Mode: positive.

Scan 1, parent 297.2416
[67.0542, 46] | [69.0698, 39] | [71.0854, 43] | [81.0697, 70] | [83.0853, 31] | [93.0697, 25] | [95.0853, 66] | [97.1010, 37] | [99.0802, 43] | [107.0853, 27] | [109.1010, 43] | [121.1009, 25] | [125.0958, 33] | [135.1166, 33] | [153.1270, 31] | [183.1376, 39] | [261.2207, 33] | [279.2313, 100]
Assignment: The ion is C18H33O3+. Elutes at 7.1 min.
Peak formulas, by exact mass: 67.0542: C5H7+; 69.0698: C5H9+; 71.0854: C5H11+; 81.0697: C6H9+; 83.0853: C6H11+; 93.0697: C7H9+; 95.0853: C7H11+; 97.1010: C7H13+; 99.0802: C6H11O+; 107.0853: C8H11+; 109.1010: C8H13+; 125.0958: C8H13O+; 135.1166: C10H15+; 153.1270: C10H17O+; 183.1376: C11H19O2+; 261.2207: C18H29O+ (loss of 2 H2O); 279.2313: C18H31O2+ (loss of H2O)

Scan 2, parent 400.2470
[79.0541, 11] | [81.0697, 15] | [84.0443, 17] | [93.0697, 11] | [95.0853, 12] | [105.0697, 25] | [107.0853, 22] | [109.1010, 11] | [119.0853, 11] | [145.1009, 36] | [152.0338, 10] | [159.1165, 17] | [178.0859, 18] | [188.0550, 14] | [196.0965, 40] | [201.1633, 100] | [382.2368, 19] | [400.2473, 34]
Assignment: [M+H]+, C24H33NO4, CC=CC=CC1C=CC2CC(C)CCC2C1(C)C(O)=C1C(=O)C(C(C)O)N=C1O, Altersetin [level 2] Ambiguous: CC=CC=CC1C=CC2CC(C)CCC2C1(C)C(=O)c1c(O)[nH]c(C(C)O)c1O fits too. Elutes at 7.1 min.
Peak formulas, by exact mass: 79.0541: C6H7+; 81.0697: C6H9+; 84.0443: C4H6NO+; 93.0697: C7H9+; 95.0853: C7H11+; 105.0697: C8H9+; 107.0853: C8H11+; 109.1010: C8H13+; 119.0853: C9H11+; 145.1009: C11H13+; 152.0338: C7H6NO3+; 159.1165: C12H15+; 178.0859: C10H12NO2+; 196.0965: C10H14NO3+; 201.1633: C15H21+; 382.2368: C24H32NO3+ (loss of H2O); 400.2473: C24H34NO4+ (precursor)

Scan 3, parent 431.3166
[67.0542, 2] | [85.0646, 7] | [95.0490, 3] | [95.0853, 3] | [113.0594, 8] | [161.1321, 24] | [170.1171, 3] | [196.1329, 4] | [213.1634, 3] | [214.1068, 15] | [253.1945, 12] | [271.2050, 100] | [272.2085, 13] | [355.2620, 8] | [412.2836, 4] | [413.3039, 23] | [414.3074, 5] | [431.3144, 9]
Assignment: Ion C27H43O4+, likely [M+H]+ of C27H42O4; structure open. Likely class: Steroids and steroid derivatives. Elutes at 7.1 min.
Peak formulas, by exact mass: 85.0646: C5H9O+; 113.0594: C6H9O2+; 161.1321: C12H17+; 253.1945: C19H25+; 271.2050: C19H27O+; 355.2620: C24H35O2+ (loss of C3H8O2); 413.3039: C27H41O3+ (loss of H2O); 431.3144: C27H43O4+ (precursor)

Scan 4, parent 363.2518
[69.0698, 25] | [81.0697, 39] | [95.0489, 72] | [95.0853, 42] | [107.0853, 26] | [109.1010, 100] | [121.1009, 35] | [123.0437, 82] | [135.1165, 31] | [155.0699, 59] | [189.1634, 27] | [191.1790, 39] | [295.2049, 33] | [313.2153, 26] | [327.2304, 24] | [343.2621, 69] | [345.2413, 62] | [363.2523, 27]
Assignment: The ion is C22H35O4+. Elutes at 7.1 min.
Peak formulas, by exact mass: 69.0698: C5H9+; 81.0697: C6H9+; 95.0489: C6H7O+; 95.0853: C7H11+; 107.0853: C8H11+; 109.1010: C8H13+; 123.0437: C7H7O2+; 135.1165: C10H15+; 155.0699: C8H11O3+; 189.1634: C14H21+; 191.1790: C14H23+; 295.2049: C21H27O+ (loss of CH8O3); 313.2153: C21H29O2+ (loss of CH6O2); 327.2304: C22H31O2+ (loss of 2 H2O); 345.2413: C22H33O3+ (loss of H2O); 363.2523: C22H35O4+ (precursor)

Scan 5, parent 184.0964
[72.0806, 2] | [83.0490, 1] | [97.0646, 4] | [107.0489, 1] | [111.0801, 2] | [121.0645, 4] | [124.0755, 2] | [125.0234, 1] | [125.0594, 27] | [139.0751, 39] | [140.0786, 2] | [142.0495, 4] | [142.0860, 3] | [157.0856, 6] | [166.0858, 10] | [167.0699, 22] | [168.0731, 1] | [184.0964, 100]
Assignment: Ion C9H14NO3+, likely [M+H]+ of C9H13NO3; structure open. Elutes at 7.2 min.
Structure candidates for C9H13NO3 [M+H]+, most likely first: 3-Aipta, CC(=O)C1=C(O)C(C(C)C)NC1=O 0.15; something else 0.85
Peak formulas, by exact mass: 72.0806: C4H10N+; 97.0646: C6H9O+ (loss of C3H5NO2); 111.0801: C7H11O+ (loss of C2H3NO2); 121.0645: C8H9O+ (loss of CH5NO2); 124.0755: C7H10NO+ (loss of C2H4O2); 125.0594: C7H9O2+ (loss of C2H5NO); 139.0751: C8H11O2+ (loss of CH3NO); 142.0495: C6H8NO3+ (loss of C3H6); 142.0860: C7H12NO2+ (loss of C2H2O); 157.0856: C8H13O3+ (loss of HCN); 166.0858: C9H12NO2+ (loss of H2O); 167.0699: C9H11O3+ (loss of NH3); 184.0964: C9H14NO3+ (precursor)

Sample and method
Species: Alternaria
Instrument: Q Exactive
Preparation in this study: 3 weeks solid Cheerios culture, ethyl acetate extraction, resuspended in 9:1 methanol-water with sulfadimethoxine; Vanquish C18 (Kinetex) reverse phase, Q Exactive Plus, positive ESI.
Time: 3 weeks
Method: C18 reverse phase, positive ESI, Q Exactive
Material: fungal culture extract
Extract: ethyl acetate
Dataset: Chemical and Genetic Fungal Diversity
